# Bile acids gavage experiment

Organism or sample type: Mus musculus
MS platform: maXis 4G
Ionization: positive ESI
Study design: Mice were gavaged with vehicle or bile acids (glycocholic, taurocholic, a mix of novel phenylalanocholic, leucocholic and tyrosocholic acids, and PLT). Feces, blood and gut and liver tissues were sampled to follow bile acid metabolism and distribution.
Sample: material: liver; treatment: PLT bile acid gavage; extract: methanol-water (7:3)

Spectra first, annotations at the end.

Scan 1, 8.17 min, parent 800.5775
107.0904 = 4
133.0934 = 6
161.1163 = 5 = C8H17O3+
184.0733 = 100
185.0791 = 14
186.0817 = 4
284.0091 = 6
367.1900 = 17
619.4667 = 5
800.5870 = 5 = precursor
Scan 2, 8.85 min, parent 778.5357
86.1006 = 3
146.9836 = 41 = C4H4O4P+
184.0747 = 100
185.0786 = 4
577.5129 = 9
595.4728 = 6
599.4974 = 20
719.4684 = 3
723.4920 = 14 = C41H72O8P+
778.5267 = 4
Scan 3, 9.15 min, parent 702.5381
184.0735 = 100
185.0760 = 8
186.0877 = 4
313.2701 = 6
339.2880 = 48 = C21H39O3+
340.2911 = 11
364.2552 = 8
561.5255 = 5 = C37H69O3+
562.5251 = 4
563.5393 = 6 = C37H71O3+
Scan 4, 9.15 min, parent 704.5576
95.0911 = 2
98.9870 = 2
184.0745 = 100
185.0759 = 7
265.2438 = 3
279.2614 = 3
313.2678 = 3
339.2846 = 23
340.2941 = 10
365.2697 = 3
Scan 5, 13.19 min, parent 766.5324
95.0921 = 17
164.0081 = 27
184.0740 = 79
339.2857 = 56
623.5009 = 100
624.4968 = 35
625.5186 = 89
626.5276 = 35 = C37H73NO4P+
627.5333 = 50 = C41H71O4+
628.5406 = 22

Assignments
1 (800.5775): Likely formula C44H82NO9P ([M+H]+, ion C44H83NO9P+).
2 (778.5357): Likely formula C44H76NO8P ([M+H]+, ion C44H77NO8P+). Class: Glycerophospholipids.
3 (702.5381): Ion formula C39H77NO7P+; adduct and structure open. Class: Glycerophospholipids.
4 (704.5576): [M+H]+ of PC O-31:1, C39H78NO7P (rule-based lipid annotation).
5 (766.5324): Ion formula C43H77NO8P+; adduct and structure open.
